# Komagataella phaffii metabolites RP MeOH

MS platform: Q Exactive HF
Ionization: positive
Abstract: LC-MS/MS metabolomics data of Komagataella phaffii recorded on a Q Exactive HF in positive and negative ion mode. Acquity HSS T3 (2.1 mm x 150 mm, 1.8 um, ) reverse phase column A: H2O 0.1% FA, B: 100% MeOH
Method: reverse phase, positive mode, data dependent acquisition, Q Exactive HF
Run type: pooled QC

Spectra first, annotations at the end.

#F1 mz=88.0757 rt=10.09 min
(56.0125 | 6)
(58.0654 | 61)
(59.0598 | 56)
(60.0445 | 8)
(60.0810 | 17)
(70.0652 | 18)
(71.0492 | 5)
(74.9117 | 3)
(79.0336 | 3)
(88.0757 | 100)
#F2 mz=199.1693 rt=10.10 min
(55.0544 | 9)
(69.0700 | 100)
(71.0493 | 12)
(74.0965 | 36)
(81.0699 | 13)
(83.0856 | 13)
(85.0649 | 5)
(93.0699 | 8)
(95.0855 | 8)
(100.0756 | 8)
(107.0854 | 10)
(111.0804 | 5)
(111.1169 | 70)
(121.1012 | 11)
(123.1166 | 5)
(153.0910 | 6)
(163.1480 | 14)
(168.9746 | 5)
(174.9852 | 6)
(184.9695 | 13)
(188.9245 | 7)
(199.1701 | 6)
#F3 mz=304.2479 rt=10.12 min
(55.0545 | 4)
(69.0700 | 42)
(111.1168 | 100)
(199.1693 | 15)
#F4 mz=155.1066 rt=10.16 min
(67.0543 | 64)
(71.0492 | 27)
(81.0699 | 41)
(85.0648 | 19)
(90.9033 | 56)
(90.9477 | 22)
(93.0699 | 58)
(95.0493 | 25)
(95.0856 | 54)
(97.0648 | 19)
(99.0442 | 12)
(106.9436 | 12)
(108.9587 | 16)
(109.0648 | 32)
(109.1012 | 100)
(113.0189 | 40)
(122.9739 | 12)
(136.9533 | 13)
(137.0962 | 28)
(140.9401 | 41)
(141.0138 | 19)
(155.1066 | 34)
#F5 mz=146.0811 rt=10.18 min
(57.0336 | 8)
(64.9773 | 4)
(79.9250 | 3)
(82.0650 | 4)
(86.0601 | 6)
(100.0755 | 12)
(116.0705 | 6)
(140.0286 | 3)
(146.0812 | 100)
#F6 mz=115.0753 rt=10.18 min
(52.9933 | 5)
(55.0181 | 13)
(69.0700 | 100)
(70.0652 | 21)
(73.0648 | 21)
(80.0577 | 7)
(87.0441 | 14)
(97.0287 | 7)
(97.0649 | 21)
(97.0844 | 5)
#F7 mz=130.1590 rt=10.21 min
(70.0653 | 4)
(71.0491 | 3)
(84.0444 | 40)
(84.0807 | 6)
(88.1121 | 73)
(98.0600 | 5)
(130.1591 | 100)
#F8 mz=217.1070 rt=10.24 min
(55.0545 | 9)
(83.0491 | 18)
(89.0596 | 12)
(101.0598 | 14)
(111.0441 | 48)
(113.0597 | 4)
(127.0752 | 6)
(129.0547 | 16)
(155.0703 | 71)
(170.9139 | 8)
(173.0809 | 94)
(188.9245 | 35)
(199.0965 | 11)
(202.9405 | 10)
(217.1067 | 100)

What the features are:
F1 (88.0757): C4H10NO+; most likely C4H9NO as [M+H]+. No structure assigned.
Ranked candidates for C4H9NO [M+H]+: Butyramide, CCCC(N)=O, p=0.14; Isobutyramide, CC(C)C(N)=O, p=0.06; Morpholine, C1COCCN1, p=0.05; 3-ethylaziridin-2-ol, CCC1NC1O, p=0.04; none of these, p=0.71
Assigned peaks: 58.0654 C3H8N+ (CH2O lost); 60.0445 C2H6NO+ (C2H4 lost); 60.0810 C3H10N+ (CO lost); 70.0652 C4H8N+ (H2O lost); 71.0492 C4H7O+ (NH3 lost); 88.0757 C4H10NO+ precursor
F2 (199.1693): Ion formula C12H23O2+; adduct and structure open. Possibly formed in the source.
Assigned peaks: 55.0544 C4H7+; 69.0700 C5H9+; 71.0493 C4H7O+; 81.0699 C6H9+; 83.0856 C6H11+; 85.0649 C5H9O+; 93.0699 C7H9+; 95.0855 C7H11+; 107.0854 C8H11+ (C4H12O2 lost); 111.0804 C7H11O+ (C5H12O lost); 111.1169 C8H15+ (C4H8O2 lost); 121.1012 C9H13+ (C3H10O2 lost); 123.1166 C9H15+ (C3H8O2 lost); 163.1480 C12H19+ (2 H2O lost); 199.1701 C12H23O2+ precursor
F3 (304.2479): Ion formula C16H34NO4+; adduct and structure open. Class: Carboxylic acids and derivatives.
Assigned peaks: 55.0545 C4H7+; 69.0700 C5H9+; 111.1168 C8H15+; 199.1693 C12H23O2+
F4 (155.1066): C9H15O2+; most likely C9H14O2 as [M+H]+. No structure assigned.
Assigned peaks: 67.0543 C5H7+ (C4H8O2 lost); 71.0492 C4H7O+ (C5H8O lost); 81.0699 C6H9+ (C3H6O2 lost); 85.0648 C5H9O+ (C4H6O lost); 93.0699 C7H9+ (C2H6O2 lost); 95.0493 C6H7O+ (C3H8O lost); 95.0856 C7H11+ (C2H4O2 lost); 97.0648 C6H9O+ (C3H6O lost); 99.0442 C5H7O2+ (C4H8 lost); 109.0648 C7H9O+ (C2H6O lost); 109.1012 C8H13+ (CH2O2 lost); 137.0962 C9H13O+ (H2O lost); 155.1066 C9H15O2+ precursor
F5 (146.0811): Ion formula C6H12NO3+; adduct and structure open.
Ranked candidates for C6H11NO3 [M+H]+: CC(C=O)NC(C)C(=O)O, p=0.07; CC(NCC=CO)C(=O)O (in silico), p=0.07; none of these, p=0.86
Assigned peaks: 57.0336 C3H5O+ (C3H7NO2 lost); 82.0650 C5H8N+ (CH2O2 + H2O lost); 86.0601 C4H8NO+ (C2H4O2 lost); 100.0755 C5H10NO+ (CH2O2 lost); 116.0705 C5H10NO2+ (CH2O lost); 146.0812 C6H12NO3+ precursor
F6 (115.0753): Ion C6H11O2+; neutral C6H10O2, RDBE 2; structure open.
Assigned peaks: 55.0181 C3H3O+ (C3H8O lost); 69.0700 C5H9+ (CH2O2 lost); 73.0648 C4H9O+ (C2H2O lost); 87.0441 C4H7O2+ (C2H4 lost); 97.0649 C6H9O+ (H2O lost)
F7 (130.1590): Ion formula C8H20N+; adduct and structure open. Class: Organonitrogen compounds.
Assigned peaks: 88.1121 C5H14N+ (C3H6 lost); 130.1591 C8H20N+ precursor
F8 (217.1070): Ion formula C10H17O5+; adduct and structure open.
Assigned peaks: 55.0545 C4H7+; 83.0491 C5H7O+; 89.0596 C4H9O2+; 101.0598 C5H9O2+; 111.0441 C6H7O2+; 113.0597 C6H9O2+; 127.0752 C7H11O2+ (C3H6O3 lost); 129.0547 C6H9O3+ (C4H8O2 lost); 155.0703 C8H11O3+ (C2H6O2 lost); 173.0809 C8H13O4+ (C2H4O lost); 199.0965 C10H15O4+ (H2O lost); 217.1067 C10H17O5+ precursor
